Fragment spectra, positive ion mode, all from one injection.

Spectrum(spectrumId="S1", precursor=413.3414, precursorCharge="1+", mz_array=[57.0707,67.0550,69.0706,70.0739,81.0705,83.0861,95.0860,109.1015,115.0756,125.1326,159.1169,173.1324,251.1797,253.1954,269.1900,270.1931,271.2057,376.3081,377.3206,394.3186,395.3309,413.3421], intensity_array=[0.09,0.05,0.71,0.08,0.08,0.27,0.10,0.11,0.06,0.15,0.06,0.08,0.07,0.10,0.12,0.06,0.19,0.06,0.14,0.13,0.36,1.00], annotation=["C4H9+","C5H7+","C5H9+","","C6H9+","C6H11+","C7H11+","C8H13+","C6H11O2+","C9H17+","C12H15+","C13H17+","","C19H25+","C19H25O+","","C19H27O+","","C28H41+ loss of 2 H2O","","C28H43O+ loss of H2O","C28H45O2+ (precursor)"])
Annotation: The ion is C28H45O2+. Retention time: 57.1 min.

Spectrum(spectrumId="S2", precursor=445.3312, precursorCharge="1+", mz_array=[57.0708,69.0706,81.0705,83.0862,95.0860,125.1327,133.1013,145.1012,149.1326,191.1067,193.1224,239.1793,257.1900,285.1849,303.1955,315.2317,317.2474,359.0283,381.3148,385.3098,409.3100,427.3200], intensity_array=[0.12,1.00,0.11,0.42,0.07,0.45,0.16,0.09,0.09,0.10,0.18,0.12,0.17,0.28,0.12,0.10,0.07,0.12,0.09,0.16,0.33,0.30], annotation=["C4H9+","C5H9+","C6H9+","C6H11+","C7H11+","C9H17+","C10H13+","C11H13+","C11H17+","C12H15O2+","C12H17O2+","C18H23+","C18H25O+","C19H25O2+","C19H27O3+","C21H31O2+","C21H33O2+","","C27H41O+ loss of CH2O2 + H2O","C26H41O2+ loss of C2H4O2","C28H41O2+ loss of 2 H2O",""])
Annotation: The ion is C28H45O4+. Retention time: 56.2 min.

Spectrum(spectrumId="S3", precursor=263.2369, precursorCharge="1+", mz_array=[67.0550,81.0705,95.0860,107.0858,109.1015,119.0858,121.1014,123.1170,133.1012,135.1169,137.1325,147.1168,149.1325,151.1481,161.1324,163.1481,165.1638,175.1482,179.1794,189.1637,245.2262,263.2368], intensity_array=[0.07,0.18,0.22,0.05,0.20,0.05,0.10,0.13,0.08,0.09,0.06,0.09,0.10,0.04,0.09,0.09,0.09,0.09,0.06,0.05,0.62,1.00], annotation=["C5H7+","C6H9+","C7H11+","C8H11+","C8H13+","C9H11+","C9H13+","C9H15+","C10H13+","C10H15+","C10H17+","C11H15+","C11H17+","C11H19+","C12H17+","C12H19+","C12H21+ loss of C6H10O","C13H19+ loss of C5H12O","C13H23+ loss of C5H8O","C14H21+ loss of C4H10O","C18H29+ loss of H2O","C18H31O+ (precursor)"])
Annotation: The ion is C18H31O+. Retention time: 56.7 min.

Spectrum(spectrumId="S4", precursor=425.3051, precursorCharge="1+", mz_array=[69.0706,81.0705,83.0862,93.0704,95.0861,105.0703,107.0859,119.0858,121.1015,133.1012,135.0805,157.1013,159.1169,163.1118,171.1169,189.0910,223.1482,265.1586,283.1691,389.2839,407.2943,425.3051], intensity_array=[0.48,0.12,0.20,0.10,0.11,0.09,0.14,0.11,0.10,0.09,0.16,0.11,0.09,0.12,0.14,0.17,0.09,0.16,0.15,0.16,0.32,1.00], annotation=["C5H9+","C6H9+","C6H11+","C7H9+","C7H11+","C8H9+","C8H11+","C9H11+","C9H13+","C10H13+","C9H11O+","C12H13+","C12H15+","C11H15O+","C13H15+","C12H13O2+","C17H19+","C19H21O+","C19H23O2+","C28H37O+ loss of 2 H2O","C28H39O2+ loss of H2O","C28H41O3+ (precursor)"])
Annotation: The ion is C28H41O3+. Retention time: 56.7 min.

Spectrum(spectrumId="S5", precursor=311.2581, precursorCharge="1+", mz_array=[67.0550,71.0862,81.0705,95.0860,97.1016,99.0809,109.1015,121.1014,123.1170,125.0962,135.1169,137.1325,147.1168,153.1274,163.1481,165.1274,181.1587,203.1278,243.2106,261.2211,279.2317,311.2572], intensity_array=[0.12,0.40,0.27,0.31,0.11,0.58,0.19,0.09,0.13,0.15,0.18,0.12,0.32,0.13,0.13,0.15,0.12,0.09,0.24,0.40,1.00,0.12], annotation=["C5H7+","C5H11+","C6H9+","C7H11+","C7H13+","C6H11O+","C8H13+","C9H13+","C9H15+","C8H13O+","C10H15+","C10H17+","C11H15+","C10H17O+","C12H19+","C11H17O+","C12H21O+","","C18H27+ loss of CH8O3","C18H29O+ loss of CH6O2","C18H31O2+ loss of CH4O","C19H35O3+ (precursor)"])
Annotation: Level 3: related to FA 18:2;O, with +CH2 (+14.0157 Da). 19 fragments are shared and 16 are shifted. Formula C19H34O3, [M+H]+. Likely change: one more CH2 (methylated form or homolog). The link is tentative. Retention time: 56.6 min.

Spectrum(spectrumId="S6", precursor=399.3260, precursorCharge="1+", mz_array=[57.0707,69.0706,81.0705,83.0861,95.0859,105.0702,125.1326,133.1013,143.0855,145.1012,157.1012,159.1168,177.1273,187.1482,199.0728,237.1634,239.1794,289.2523,293.2260,363.3041,381.3151,399.3259], intensity_array=[0.16,1.00,0.12,0.42,0.11,0.24,0.39,0.12,0.15,0.11,0.14,0.47,0.86,0.11,0.19,0.13,0.17,0.16,0.21,0.16,0.66,0.67], annotation=["C4H9+","C5H9+","C6H9+","C6H11+","C7H11+","C8H9+","C9H17+","C10H13+","C11H11+","C11H13+","C12H13+","C12H15+","C12H17O+","C14H19+","","","C18H23+","C20H33O+","","","C27H41O+ loss of H2O","C27H43O2+ (precursor)"])
Annotation: The ion is C27H43O2+. Retention time: 57.5 min.

Spectrum(spectrumId="S7", precursor=413.3400, precursorCharge="1+", mz_array=[57.0707,69.0706,81.0704,83.0861,95.0860,109.1015,125.1326,189.1273,225.1636,243.1742,253.1585,253.1948,269.1897,271.1690,271.2053,289.1795,367.2996,377.3199,378.3233,395.2943,395.3307,413.3412], intensity_array=[0.13,1.00,0.10,0.41,0.15,0.13,0.32,0.09,0.16,0.14,0.29,0.14,0.12,0.54,0.20,0.22,0.09,0.34,0.10,0.36,0.87,0.95], annotation=["C4H9+","C5H9+","C6H9+","C6H11+","C7H11+","C8H13+","C9H17+","C13H17O+","C17H21+","C17H23O+","","C19H25+","C19H25O+","C18H23O2+","C19H27O+","","C26H39O+ loss of C2H6O","C28H41+ loss of 2 H2O","","","C28H43O+ loss of H2O","C28H45O2+ (precursor)"])
Annotation: The ion is C28H45O2+. Retention time: 55.8 min.
Structure candidates for C28H44O2 [M+H]+, most likely first: 1alpha-hydroxyvitamin D2, C=C1C(=CC=C2CCCC3(C)C2CCC3C(C)C=CC(C)C(C)C)CC(O)CC1O, p=5%; 5,6-Epoxyergosterol, CC(C)C(C)C=CC(C)C1CCC2C3=CC4OC45CC(O)CCC5(C)C3CCC21C, p=5%; other, p=90%

Spectrum(spectrumId="S8", precursor=429.3365, precursorCharge="1+", mz_array=[69.0706,81.0705,83.0861,95.0860,107.0859,109.1015,123.1170,125.1326,135.0805,135.1169,191.1067,215.1430,251.1794,267.1743,269.1899,285.1849,287.2006,375.3046,393.3150,410.3136,411.3257,429.3364], intensity_array=[1.00,0.13,0.47,0.19,0.14,0.18,0.12,0.38,0.64,0.13,0.14,0.14,0.17,0.22,0.39,0.15,0.52,0.19,0.99,0.23,0.69,0.56], annotation=["C5H9+","C6H9+","C6H11+","C7H11+","C8H11+","C8H13+","C9H15+","C9H17+","C9H11O+","C10H15+","C12H15O2+","C15H19O+","","","C19H25O+","C19H25O2+","C19H27O2+","C28H39+ loss of 3 H2O","C28H41O+ loss of 2 H2O","","C28H43O2+ loss of H2O","C28H45O3+ (precursor)"])
Annotation: The ion is C28H45O3+. Retention time: 56.2 min.

Spectrum(spectrumId="S9", precursor=281.2475, precursorCharge="1+", mz_array=[57.0707,69.0706,81.0705,83.0862,95.0860,97.1017,109.1015,111.1172,123.1171,125.1327,133.1013,135.1169,147.1168,149.0234,149.1325,150.0267,161.1325,163.1481,165.1275,175.1482,245.2264,263.2369], intensity_array=[0.20,0.60,0.33,0.86,0.35,0.95,0.27,0.58,0.22,0.20,0.27,0.21,0.31,0.23,0.24,0.24,0.28,0.20,0.23,0.26,1.00,0.73], annotation=["C4H9+","C5H9+","C6H9+","C6H11+","C7H11+","C7H13+","C8H13+","C8H15+","C9H15+","C9H17+","C10H13+","C10H15+","C11H15+","","C11H17+","","","C12H19+","C11H17O+","","C18H29+ loss of 2 H2O","C18H31O+ loss of H2O"])
Annotation: Likely formula C18H32O2 ([M+H]+, ion C18H33O2+). Class: Fatty Acyls. Retention time: 56.9 min.

Spectrum(spectrumId="S10", precursor=780.5500, precursorCharge="1+", mz_array=[59.0500,86.0970,89.0602,95.0858,102.0680,115.0757,117.0913,133.0859,146.0938,146.9818,175.1333,184.0734,449.3025,465.2380,575.5032,576.5081,597.4852,598.4883,721.4777,722.4805,733.2170,780.5477], intensity_array=[0.07,0.36,0.03,0.02,0.02,0.03,0.06,0.03,0.02,1.00,0.03,0.34,0.03,0.03,0.32,0.04,1.00,0.12,0.27,0.03,0.03,0.07], annotation=["C3H7O+","C5H12N+","","","","","C6H13O2+","","","C2H5NaO4P+","","","","","","","","","C39H71NaO8P+ loss of C3H9N","","","C42H80NNaO8P+ (precursor)"])
Annotation: Likely formula C42H80NO8P ([M+Na]+, ion C42H80NNaO8P+). Retention time: 56.9 min.

Spectrum(spectrumId="S11", precursor=756.6000, precursorCharge="1+", mz_array=[56.0503,60.0452,81.0704,96.0812,133.1012,147.1167,184.0733,247.2420,259.2419,276.2684,277.2523,277.2716,294.2792,300.2895,338.3047,366.3365,378.3366,396.3470,558.5242,560.5402,576.5352], intensity_array=[0.03,0.03,0.02,0.03,0.03,0.02,0.27,0.04,0.21,1.00,0.03,0.03,0.08,0.20,0.02,0.04,0.03,0.09,0.17,0.06,0.05], annotation=["","","","","","","C9H12O4+•","C18H31+","C19H31+","C19H34N+","","","C19H36NO+","C18H38NO2+","","C23H44NO2+","","C24H46NO3+","C37H68NO2+","C37H70NO2+","C37H70NO3+"])
Annotation: Likely formula C43H81NO9 ([M+H]+, ion C43H82NO9+). Retention time: 56.9 min.

Spectrum(spectrumId="S12", precursor=383.3309, precursorCharge="1+", mz_array=[57.0707,69.0706,81.0705,83.0861,95.0860,109.1015,121.1015,125.1326,133.1013,135.1169,145.1012,147.1168,149.1325,151.1117,159.1169,163.1117,239.1793,241.1949,257.1900,295.2418,365.3204,383.3309], intensity_array=[0.18,1.00,0.13,0.42,0.16,0.21,0.13,0.28,0.26,0.18,0.20,0.20,0.28,0.34,0.12,0.38,0.22,0.15,0.34,0.18,0.57,0.71], annotation=["C4H9+","C5H9+","C6H9+","C6H11+","C7H11+","C8H13+","C9H13+","C9H17+","C10H13+","C10H15+","C11H13+","C11H15+","C11H17+","C10H15O+","C12H15+","C11H15O+","C18H23+","C18H25+","C18H25O+","C22H31+ loss of C5H12O","C27H41+ loss of H2O","C27H43O+ (precursor)"])
Annotation: The ion is C27H43O+. Retention time: 57.4 min.

Spectrum(spectrumId="S13", precursor=423.3621, precursorCharge="1+", mz_array=[69.0706,81.0705,83.0862,95.0860,97.1016,107.0859,109.1015,121.1014,123.1170,135.1169,163.1481,179.1430,187.1481,215.1795,227.1794,281.2266,327.2676,337.1068,339.2682,349.2888,405.3513,423.3619], intensity_array=[0.10,0.06,0.07,0.09,0.09,0.06,0.13,0.08,0.09,0.11,0.06,0.06,0.25,0.06,0.06,0.06,0.05,0.11,0.10,0.05,0.31,1.00], annotation=["C5H9+","C6H9+","C6H11+","C7H11+","C7H13+","C8H11+","C8H13+","C9H13+","C9H15+","C10H15+","C12H19+","C12H19O+","C14H19+","C16H23+","C17H23+","C21H29+","","","C24H35O+ loss of C6H12","C26H37+ loss of C4H10O","C30H45+ loss of H2O","C30H47O+ (precursor)"])
Annotation: The ion is C30H47O+. Retention time: 55.7 min.

Spectrum(spectrumId="S14", precursor=315.2318, precursorCharge="1+", mz_array=[69.0706,81.0705,83.0861,91.0547,92.0581,93.0704,95.0860,107.0859,121.1014,125.1326,135.1168,145.1012,147.1169,149.0234,149.0597,149.1325,150.0267,163.1481,191.1066,199.1482,245.1534,315.2317], intensity_array=[0.19,0.03,0.08,0.27,0.14,0.04,0.05,0.05,0.04,0.03,0.04,0.03,0.03,0.12,0.05,0.22,0.09,0.04,0.06,0.03,0.03,1.00], annotation=["C5H9+","C6H9+","C6H11+","C7H7+","","C7H9+","C7H11+","C8H11+","C9H13+","C9H17+","C10H15+","C11H13+","C11H15+","","C9H9O2+","C11H17+","","C12H19+","C12H15O2+","C15H19+","C16H21O2+ loss of C5H10","C21H31O2+ (precursor)"])
Annotation: The ion is C21H31O2+. Retention time: 56.0 min.

Spectrum(spectrumId="S15", precursor=478.3529, precursorCharge="1+", mz_array=[57.0707,69.0706,81.0705,83.0861,93.0705,95.0860,107.0859,109.1015,121.1014,125.1327,133.1013,135.1168,145.1012,147.1168,149.1326,159.1168,191.1066,283.1689,315.2320,316.2357,343.2630,345.2424], intensity_array=[0.07,0.69,1.00,0.23,0.05,0.08,0.10,0.07,0.05,0.08,0.05,0.05,0.06,0.07,0.07,0.05,0.06,0.05,0.07,0.17,0.09,0.20], annotation=["C4H9+","C5H9+","C6H9+","C6H11+","C7H9+","C7H11+","C8H11+","C8H13+","C9H13+","C9H17+","C10H13+","C10H15+","C11H13+","C11H15+","C11H17+","C12H15+","C12H15O2+","","C21H31O2+","","C23H35O2+","C22H33O3+"])
Annotation: The ion is C28H48NO5+. Retention time: 57.2 min.

Spectrum(spectrumId="S16", precursor=756.6000, precursorCharge="1+", mz_array=[56.0503,60.0452,81.0705,96.0813,133.1013,135.1169,147.1169,184.0734,247.2423,259.2421,276.2686,277.2528,277.2722,294.2791,300.2897,338.3053,366.3368,378.3364,396.3473,558.5245,560.5403,576.5353], intensity_array=[0.03,0.03,0.03,0.03,0.03,0.03,0.03,0.29,0.04,0.22,1.00,0.03,0.04,0.07,0.19,0.03,0.04,0.03,0.11,0.18,0.05,0.05], annotation=["","","","","","","","C9H12O4+•","","C19H31+","C19H34N+","","","C19H36NO+","C18H38NO2+","","C23H44NO2+","","C24H46NO3+","C37H68NO2+","C37H70NO2+","C37H70NO3+"])
Annotation: Likely formula C43H81NO9 ([M+H]+, ion C43H82NO9+). Retention time: 57.4 min.

Spectrum(spectrumId="S17", precursor=317.2474, precursorCharge="1+", mz_array=[57.0707,69.0706,81.0705,83.0861,95.0860,109.1014,125.1326,133.1012,147.1168,151.0753,161.0961,175.1117,187.1480,191.1066,193.1223,211.1479,215.1428,229.1586,247.1690,281.2262,299.2368,317.2472], intensity_array=[0.06,0.41,0.02,0.16,0.03,0.05,0.16,0.03,0.03,0.04,0.02,0.10,0.02,0.03,0.19,0.02,0.03,0.10,0.09,0.02,0.04,1.00], annotation=["C4H9+","C5H9+","C6H9+","C6H11+","C7H11+","C8H13+","C9H17+","C10H13+","C11H15+","C9H11O2+","C11H13O+","C12H15O+","C14H19+","C12H15O2+","C12H17O2+","","C15H19O+","C16H21O+ loss of C5H12O","C16H23O2+ loss of C5H10","C21H29+ loss of 2 H2O","C21H31O+ loss of H2O","C21H33O2+ (precursor)"])
Annotation: The ion is C21H33O2+. Retention time: 55.8 min.

Spectrum(spectrumId="S18", precursor=462.3579, precursorCharge="1+", mz_array=[57.0707,69.0706,79.0549,81.0705,83.0862,95.0860,107.0859,109.1016,121.1015,125.1327,133.1013,145.1013,147.1168,149.1327,161.1326,175.1119,239.1795,267.1745,285.1849,391.2997,409.3102,427.3211], intensity_array=[0.04,0.34,0.02,1.00,0.13,0.04,0.04,0.02,0.02,0.05,0.03,0.03,0.04,0.02,0.02,0.03,0.02,0.04,0.04,0.02,0.07,0.05], annotation=["","C5H9+","","C6H9+","C6H11+","","","","","C9H17+","","","C11H15+","","","","","","","","C28H41O2+ loss of 2 H2O + NH3","C28H43O3+ loss of H2O + NH3"])
Annotation: Level 4: C28H47NO4 | [M+H]+. Retention time: 57.4 min.

Spectrum(spectrumId="S19", precursor=804.5500, precursorCharge="1+", mz_array=[59.0499,81.0705,86.0970,95.0860,146.9817,184.0733,185.0771,263.2371,465.2379,481.2921,599.5027,600.5076,621.4848,622.4877,745.4774,746.4836,769.6725,804.5514], intensity_array=[0.02,0.02,0.33,0.02,0.97,0.24,0.03,0.02,0.05,0.03,0.22,0.03,1.00,0.13,0.21,0.03,0.09,0.05], annotation=["","","C5H12N+","","C2H5NaO4P+","","","","C23H39NaO6P+","","","","","","C41H71NaO8P+ loss of C3H9N","","","C44H80NNaO8P+ (precursor)"])
Annotation: Likely formula C44H80NO8P ([M+Na]+, ion C44H80NNaO8P+). Class: Glycerophospholipids. Retention time: 56.8 min.

Spectrum(spectrumId="S20", precursor=395.3309, precursorCharge="1+", mz_array=[57.0707,67.0550,69.0706,81.0705,83.0861,109.1015,125.1327,185.1327,197.1324,199.1481,211.1481,213.1638,229.1585,251.1793,253.1950,269.1900,271.2055,293.2262,307.2420,311.2367,377.3202,395.3308], intensity_array=[0.14,0.05,1.00,0.06,0.41,0.06,0.30,0.05,0.05,0.10,0.13,0.08,0.05,0.23,0.18,0.15,0.09,0.16,0.09,0.15,0.29,0.45], annotation=["C4H9+","C5H7+","C5H9+","C6H9+","C6H11+","C8H13+","C9H17+","C14H17+","C15H17+","C15H19+","C16H19+","C16H21+","C16H21O+","C19H23+","C19H25+","C19H25O+","C19H27O+","C22H29+","C23H31+ loss of C5H12O","C22H31O+ loss of C6H12","C28H41+ loss of H2O","C28H43O+ (precursor)"])
Annotation: The ion is C28H43O+. Retention time: 55.7 min.

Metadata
Organism or sample type: Aspergillus nidulans
Instrument: Q Exactive
Preparation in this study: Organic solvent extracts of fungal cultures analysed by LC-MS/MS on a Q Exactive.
Genotype: wild type
Strain: FGSC A4
Extract: organic solvent extract
Project: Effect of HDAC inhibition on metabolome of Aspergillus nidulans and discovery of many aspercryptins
